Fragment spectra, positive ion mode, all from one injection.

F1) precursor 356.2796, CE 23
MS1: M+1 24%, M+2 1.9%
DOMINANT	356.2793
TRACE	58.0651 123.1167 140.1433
Ion C20H38NO4+, likely [M+H]+ of C20H37NO4; structure open. Likely class: Fatty Acyls. (p = 0.98). Eluted at 105 s.
Chance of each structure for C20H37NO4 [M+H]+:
COC(=O)CCCCCCCCC(=O)OC1CC(C)(C)NC(C)(C)C1 (in silico): 0.11
CCC(C)(CC(C)(C)C(=O)OC)C(=O)OC1CC(C)(C)NC(C)(C)C1: 0.03
other: 0.86
Fragment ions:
58.0651 C3H8N+
123.1167 C9H15+
140.1433 C9H18N+
356.2793 C20H38NO4+ (precursor)

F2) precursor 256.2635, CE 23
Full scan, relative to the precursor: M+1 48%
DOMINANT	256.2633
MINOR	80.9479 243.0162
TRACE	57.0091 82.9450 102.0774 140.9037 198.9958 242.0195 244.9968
No confident match or formula. Eluted at 112 s.

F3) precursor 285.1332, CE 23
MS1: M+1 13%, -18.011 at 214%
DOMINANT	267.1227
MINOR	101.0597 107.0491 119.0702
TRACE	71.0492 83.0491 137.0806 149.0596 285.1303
Ion C14H21O6+, likely [M+H]+ of C14H20O6; structure open. Likely class: Fatty Acyls. (p = 0.99). Eluted at 119 s.
Chance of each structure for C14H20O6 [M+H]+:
O=C(CCc1ccc(O)cc1)OCC(CO)(CO)CO (in silico): 0.21
other: 0.79
Fragment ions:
101.0597 C5H9O2+
107.0491 C7H7O+
119.0702 C5H11O3+
267.1227 C14H19O5+
285.1303 C14H21O6+ (precursor)

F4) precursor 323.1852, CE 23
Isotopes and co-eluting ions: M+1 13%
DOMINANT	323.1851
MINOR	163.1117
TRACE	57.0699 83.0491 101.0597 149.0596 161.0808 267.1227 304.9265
Best ion formula, uncertain: C18H27O5+. (p = 0.81). Eluted at 119 s.
Fragment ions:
57.0699 C4H9+
83.0491 C5H7O+
101.0597 C5H9O2+
149.0596 C9H9O2+
161.0808 C7H13O4+
163.1117 C11H15O+
267.1227 C14H19O5+
323.1851 C18H27O5+ (precursor)

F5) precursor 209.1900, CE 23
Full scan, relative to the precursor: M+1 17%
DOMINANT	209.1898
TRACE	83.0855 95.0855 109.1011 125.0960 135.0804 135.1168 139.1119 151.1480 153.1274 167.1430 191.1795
Ion formula C14H25O+; adduct and structure open. (p = 1.00). Eluted at 139 s.
Fragment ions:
83.0855 C6H11+
95.0855 C7H11+
109.1011 C8H13+
125.0960 C8H13O+
135.1168 C10H15+
139.1119 C9H15O+
151.1480 C11H19+
153.1274 C10H17O+
167.1430 C11H19O+
191.1795 C14H23+
209.1898 C14H25O+ (precursor)

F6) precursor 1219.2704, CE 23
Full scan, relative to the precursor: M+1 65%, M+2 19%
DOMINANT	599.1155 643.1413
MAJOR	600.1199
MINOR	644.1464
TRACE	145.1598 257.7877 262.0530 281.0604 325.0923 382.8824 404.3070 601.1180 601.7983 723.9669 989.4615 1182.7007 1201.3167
No annotation. Eluted at 147 s.

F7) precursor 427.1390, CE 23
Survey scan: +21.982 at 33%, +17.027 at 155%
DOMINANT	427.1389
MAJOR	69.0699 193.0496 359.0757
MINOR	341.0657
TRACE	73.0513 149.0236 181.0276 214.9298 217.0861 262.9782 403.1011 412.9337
Best ion formula, uncertain: C23H23O8+. (p = 0.83). Eluted at 151 s.
Fragment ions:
69.0699 C5H9+
149.0236 C8H5O3+
193.0496 C10H9O4+
217.0861 C13H13O3+
341.0657 C18H13O7+
359.0757 C18H15O8+
427.1389 C23H23O8+ (precursor)

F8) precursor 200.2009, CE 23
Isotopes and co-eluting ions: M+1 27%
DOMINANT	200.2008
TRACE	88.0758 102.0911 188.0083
Ion C12H26NO+, likely [M+H]+ of C12H25NO; structure open. (p = 0.99). Eluted at 171 s.
Chance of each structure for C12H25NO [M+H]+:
Dodecanamide, CCCCCCCCCCCC(N)=O: 0.20
N,N-Dimethyldecanamide, CCCCCCCCCC(=O)N(C)C: 0.06
other: 0.74
Fragment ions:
88.0758 C4H10NO+
102.0911 C5H12NO+
200.2008 C12H26NO+ (precursor)

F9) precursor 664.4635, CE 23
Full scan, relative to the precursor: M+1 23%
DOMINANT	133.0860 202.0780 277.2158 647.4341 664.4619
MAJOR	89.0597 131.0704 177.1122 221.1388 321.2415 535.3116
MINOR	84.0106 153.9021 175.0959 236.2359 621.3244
Ion C34H66NO11+, likely [M+NH4]+ of C34H62O11; structure open. (p = 0.93). Eluted at 187 s.
Chance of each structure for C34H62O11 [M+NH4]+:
Oxtoxynol-10, CC(C)(C)CC(C)(C)c1ccc(OCCOCCOCCOCCOCCOCCOCCOCCOCCOCCO)cc1: 0.50
CCCCCC(C)(C)c1ccc(OCCOCCOCCOCCOCCOCCOCCOCCOCCOCCO)cc1: 0.04
other: 0.46
Fragment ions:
89.0597 C4H9O2+
131.0704 C6H11O3+
133.0860 C6H13O3+
175.0959 C8H15O4+
177.1122 C8H17O4+
202.0780 C16H10+•
221.1388 C10H21O5+
277.2158 C18H29O2+
321.2415 C20H33O3+
535.3116 C26H47O11+
664.4619 C34H66NO11+ (precursor)

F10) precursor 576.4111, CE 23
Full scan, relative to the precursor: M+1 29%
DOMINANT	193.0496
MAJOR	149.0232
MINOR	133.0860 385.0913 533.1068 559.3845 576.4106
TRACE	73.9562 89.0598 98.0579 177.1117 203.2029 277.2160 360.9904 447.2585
Ion C30H58NO9+, likely [M+NH4]+ of C30H54O9; structure open. Likely class: Benzene and substituted derivatives. (p = 0.98). Eluted at 193 s.
Chance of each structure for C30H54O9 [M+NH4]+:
Anapoe-X-114, CC(C)(C)CC(C)(C)c1ccc(OCCOCCOCCOCCOCCOCCOCCOCCO)cc1: 0.48
CCCCCCCCc1ccc(OCCOCCOCCOCCOCCOCCOCCOCCO)cc1: 0.04
other: 0.48
Fragment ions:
89.0598 C4H9O2+
133.0860 C6H13O3+
149.0232 C8H5O3+
177.1117 C8H17O4+
193.0496 C10H9O4+
447.2585 C22H39O9+
559.3845 C30H55O9+
576.4106 C30H58NO9+ (precursor)

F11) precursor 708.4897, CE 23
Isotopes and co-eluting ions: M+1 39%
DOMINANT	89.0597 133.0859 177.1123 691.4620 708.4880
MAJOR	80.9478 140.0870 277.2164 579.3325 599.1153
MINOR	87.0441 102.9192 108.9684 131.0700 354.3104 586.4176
Ion C36H70NO12+, likely [M+NH4]+ of C36H66O12; structure open. (p = 0.93). Eluted at 195 s.
Chance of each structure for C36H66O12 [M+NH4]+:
CCCCCCCCc1ccc(OCCOCCOCCOCCOCCOCCOCCOCCOCCOCCOCCO)cc1: 0.42
Octoxynol-11, CC(C)(C)CC(C)(C)c1ccc(OCCOCCOCCOCCOCCOCCOCCOCCOCCOCCOCCO)cc1: 0.36
other: 0.22
Fragment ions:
87.0441 C4H7O2+
89.0597 C4H9O2+
131.0700 C6H11O3+
133.0859 C6H13O3+
177.1123 C8H17O4+
277.2164 C18H29O2+
691.4620 C36H67O12+
708.4880 C36H70NO12+ (precursor)

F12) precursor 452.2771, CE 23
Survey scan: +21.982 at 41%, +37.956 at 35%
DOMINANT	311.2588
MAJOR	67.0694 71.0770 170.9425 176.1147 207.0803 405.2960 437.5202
Level 3: LPE 16:1 | C21H42NO7P | [M+H]+. Eluted at 233 s.
Fragment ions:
207.0803 C15H11O+
311.2588 C19H35O3+

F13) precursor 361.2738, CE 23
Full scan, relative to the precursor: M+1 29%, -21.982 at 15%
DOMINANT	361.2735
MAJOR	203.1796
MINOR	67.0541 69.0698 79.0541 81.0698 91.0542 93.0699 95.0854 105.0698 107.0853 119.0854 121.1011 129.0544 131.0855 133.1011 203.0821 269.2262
Ion formula C23H37O3+; adduct and structure open. (p = 1.00). Eluted at 251 s.
Fragment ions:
67.0541 C5H7+
69.0698 C5H9+
79.0541 C6H7+
81.0698 C6H9+
91.0542 C7H7+
93.0699 C7H9+
95.0854 C7H11+
105.0698 C8H9+
107.0853 C8H11+
119.0854 C9H11+
121.1011 C9H13+
129.0544 C6H9O3+
131.0855 C10H11+
133.1011 C10H13+
203.1796 C15H23+
269.2262 C20H29+
361.2735 C23H37O3+ (precursor)

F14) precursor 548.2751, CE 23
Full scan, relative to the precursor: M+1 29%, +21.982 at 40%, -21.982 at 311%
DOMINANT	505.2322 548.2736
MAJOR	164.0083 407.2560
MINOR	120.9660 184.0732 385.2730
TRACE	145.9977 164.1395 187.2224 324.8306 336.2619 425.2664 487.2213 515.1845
Ion formula C27H44NNaO7P+; adduct and structure open. Likely class: Glycerophospholipids. (p = 0.98). Eluted at 252 s.
Fragment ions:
164.0083 C2H8NNaO4P+
385.2730 C25H37O3+
505.2322 C25H39NaO7P+
548.2736 C27H44NNaO7P+ (precursor)

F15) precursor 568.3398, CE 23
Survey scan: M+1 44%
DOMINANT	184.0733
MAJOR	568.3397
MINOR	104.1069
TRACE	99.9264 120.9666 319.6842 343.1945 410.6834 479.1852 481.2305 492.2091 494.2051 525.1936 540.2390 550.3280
Level 3: LPC 22:6 | C30H50NO7P | [M+H]+. Eluted at 257 s.
Fragment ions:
104.1069 C5H14NO+
184.0733 C5H15NO4P+
550.3280 C30H49NO6P+
568.3397 C30H51NO7P+ (precursor)

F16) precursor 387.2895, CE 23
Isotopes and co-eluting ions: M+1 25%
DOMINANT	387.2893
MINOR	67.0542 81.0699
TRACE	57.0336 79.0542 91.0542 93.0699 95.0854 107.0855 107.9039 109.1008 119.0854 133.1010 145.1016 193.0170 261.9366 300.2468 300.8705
Best ion formula, uncertain: C25H39O3+. (p = 0.80). Eluted at 269 s.
Fragment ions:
57.0336 C3H5O+
67.0542 C5H7+
79.0542 C6H7+
81.0699 C6H9+
91.0542 C7H7+
93.0699 C7H9+
95.0854 C7H11+
107.0855 C8H11+
109.1008 C8H13+
119.0854 C9H11+
133.1010 C10H13+
145.1016 C11H13+
387.2893 C25H39O3+ (precursor)

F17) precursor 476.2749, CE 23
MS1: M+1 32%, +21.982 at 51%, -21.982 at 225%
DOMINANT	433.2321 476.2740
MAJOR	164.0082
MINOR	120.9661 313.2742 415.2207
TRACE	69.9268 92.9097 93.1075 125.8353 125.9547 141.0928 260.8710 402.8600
[M+Na]+ of LPE 16:0, C21H44NO7P; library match, given at the level the spectrum supports. Branching and the place of the chain on the backbone are not determined. Class: lysophosphatidylethanolamine. Eluted at 270 s.
Fragment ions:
164.0082 C2H8NNaO4P+
313.2742 C19H37O3+
415.2207 C19H37NaO6P+
433.2321 C19H39NaO7P+
476.2740 C21H44NNaO7P+ (precursor)

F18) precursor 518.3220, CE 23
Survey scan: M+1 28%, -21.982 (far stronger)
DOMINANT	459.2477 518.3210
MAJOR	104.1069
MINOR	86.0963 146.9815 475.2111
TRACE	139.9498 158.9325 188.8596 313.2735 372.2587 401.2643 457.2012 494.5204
Lipid LPC 16:0 (C24H50NO7P, [M+Na]+), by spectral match. Eluted at 271 s.
Fragment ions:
86.0963 C5H12N+
104.1069 C5H14NO+
146.9815 C2H5NaO4P+
313.2735 C19H37O3+
459.2477 C21H41NaO7P+
518.3210 C24H50NNaO7P+ (precursor)

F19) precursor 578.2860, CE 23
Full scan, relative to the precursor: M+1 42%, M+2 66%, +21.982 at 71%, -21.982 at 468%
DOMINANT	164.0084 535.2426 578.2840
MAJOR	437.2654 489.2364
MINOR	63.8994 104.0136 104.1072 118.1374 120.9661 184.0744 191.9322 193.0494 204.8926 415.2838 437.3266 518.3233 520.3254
Ion formula C28H46NNaO8P+; adduct and structure open. Likely class: Glycerophospholipids. (p = 0.98). Eluted at 278 s.
Fragment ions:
104.1072 C5H14NO+
164.0084 C2H8NNaO4P+
193.0494 C10H9O4+
415.2838 C26H39O4+
437.2654 C26H38NaO4+
437.3266 C26H45O5+
489.2364 C25H39NaO6P+
535.2426 C26H41NaO8P+
578.2840 C28H46NNaO8P+ (precursor)

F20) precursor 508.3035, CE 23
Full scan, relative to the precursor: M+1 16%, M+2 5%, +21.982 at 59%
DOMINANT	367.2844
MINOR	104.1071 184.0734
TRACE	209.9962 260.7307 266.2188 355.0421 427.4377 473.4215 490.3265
Ion formula C24H47NO8P+; adduct and structure open. Likely class: Glycerophospholipids. (p = 0.97). Eluted at 282 s.
Fragment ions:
104.1071 C5H14NO+
184.0734 C5H15NO4P+
367.2844 C22H39O4+

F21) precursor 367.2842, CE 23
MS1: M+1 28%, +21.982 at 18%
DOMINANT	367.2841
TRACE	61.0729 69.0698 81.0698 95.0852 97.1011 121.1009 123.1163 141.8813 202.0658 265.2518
Ion formula C22H39O4+; adduct and structure open. (p = 0.97). Eluted at 283 s.
Fragment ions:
69.0698 C5H9+
81.0698 C6H9+
95.0852 C7H11+
97.1011 C7H13+
121.1009 C9H13+
123.1163 C9H15+
265.2518 C18H33O+
367.2841 C22H39O4+ (precursor)

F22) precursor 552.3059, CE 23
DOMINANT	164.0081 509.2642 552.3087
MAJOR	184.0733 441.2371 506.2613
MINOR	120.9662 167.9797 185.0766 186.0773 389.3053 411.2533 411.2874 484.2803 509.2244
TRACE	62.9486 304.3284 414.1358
Ion formula C27H48NNaO7P+; adduct and structure open. Likely class: Glycerophospholipids. (p = 0.97). Eluted at 285 s.
Fragment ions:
164.0081 C2H8NNaO4P+
389.3053 C25H41O3+
411.2533 C26H35O4+
441.2371 C21H39NaO6P+
484.2803 C23H44NNaO6P+
509.2642 C25H43NaO7P+
552.3087 C27H48NNaO7P+ (precursor)

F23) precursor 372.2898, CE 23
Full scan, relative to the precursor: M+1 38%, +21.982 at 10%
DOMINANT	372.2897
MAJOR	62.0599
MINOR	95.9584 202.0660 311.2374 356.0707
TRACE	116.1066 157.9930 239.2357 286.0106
Level 3: NAE 22:6 | C24H37NO2 | [M+H]+. Eluted at 285 s.
Fragment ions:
62.0599 C2H8NO+
116.1066 C6H14NO+
311.2374 C22H31O+
372.2897 C24H38NO2+ (precursor)

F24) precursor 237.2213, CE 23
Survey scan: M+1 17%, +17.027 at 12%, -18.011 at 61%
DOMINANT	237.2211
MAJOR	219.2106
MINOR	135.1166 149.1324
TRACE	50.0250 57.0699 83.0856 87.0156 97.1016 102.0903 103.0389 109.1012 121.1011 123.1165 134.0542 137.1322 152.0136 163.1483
Ion formula C16H29O+; adduct and structure open. (p = 1.00). Eluted at 288 s.
Fragment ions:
57.0699 C4H9+
83.0856 C6H11+
97.1016 C7H13+
109.1012 C8H13+
121.1011 C9H13+
123.1165 C9H15+
135.1166 C10H15+
137.1322 C10H17+
149.1324 C11H17+
163.1483 C12H19+
219.2106 C16H27+
237.2211 C16H29O+ (precursor)

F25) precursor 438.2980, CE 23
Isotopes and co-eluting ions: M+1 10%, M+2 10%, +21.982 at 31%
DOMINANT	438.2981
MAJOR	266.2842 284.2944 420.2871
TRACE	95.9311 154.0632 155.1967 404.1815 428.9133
Lipid LPE O-16:1 (C21H44NO6P, [M+H]+); chains and positions are not fixed. (p = 0.91). Eluted at 289 s.
Fragment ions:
154.0632 C4H13NO3P+
266.2842 C18H36N+
284.2944 C18H38NO+
420.2871 C21H43NO5P+
438.2981 C21H45NO6P+ (precursor)

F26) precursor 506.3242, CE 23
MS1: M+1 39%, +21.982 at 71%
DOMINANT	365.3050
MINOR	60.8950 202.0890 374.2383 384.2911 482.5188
[M+H]+ of LPE 20:2, C25H48NO7P (rule-based lipid annotation). Eluted at 290 s.
Fragment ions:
365.3050 C23H41O3+

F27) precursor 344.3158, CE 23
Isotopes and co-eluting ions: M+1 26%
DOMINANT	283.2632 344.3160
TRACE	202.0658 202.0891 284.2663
Ion formula C20H42NO3+; adduct and structure open. Likely class: Fatty Acyls. (p = 0.98). Eluted at 290 s.
Fragment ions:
283.2632 C18H35O2+
344.3160 C20H42NO3+ (precursor)

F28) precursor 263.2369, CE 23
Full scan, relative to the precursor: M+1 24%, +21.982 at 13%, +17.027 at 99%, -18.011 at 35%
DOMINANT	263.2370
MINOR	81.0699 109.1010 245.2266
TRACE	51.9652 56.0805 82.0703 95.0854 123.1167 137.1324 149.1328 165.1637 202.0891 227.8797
Ion formula C18H31O+; adduct and structure open. Possibly formed in the source. (p = 1.00). Eluted at 298 s.
Fragment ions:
81.0699 C6H9+
95.0854 C7H11+
109.1010 C8H13+
123.1167 C9H15+
137.1324 C10H17+
149.1328 C11H17+
165.1637 C12H21+
245.2266 C18H29+
263.2370 C18H31O+ (precursor)

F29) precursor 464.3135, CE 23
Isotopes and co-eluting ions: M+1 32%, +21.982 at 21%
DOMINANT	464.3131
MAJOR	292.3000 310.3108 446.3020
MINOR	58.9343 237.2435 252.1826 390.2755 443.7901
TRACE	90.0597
Lipid LPE O-18:2 (C23H46NO6P, [M+H]+); chains and positions are not fixed. (p = 0.93). Eluted at 299 s.
Fragment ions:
292.3000 C20H38N+
310.3108 C20H40NO+
390.2755 C20H41NO4P+
446.3020 C23H45NO5P+
464.3131 C23H47NO6P+ (precursor)

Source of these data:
Species: Homo sapiens
Instrument: Thermo Orbitrap Exploris 240
Treatment: mock infection
Material: cultured fibroblast cells
Strain: HFF-hTERT fibroblasts
Time: 24 hours post infection
Run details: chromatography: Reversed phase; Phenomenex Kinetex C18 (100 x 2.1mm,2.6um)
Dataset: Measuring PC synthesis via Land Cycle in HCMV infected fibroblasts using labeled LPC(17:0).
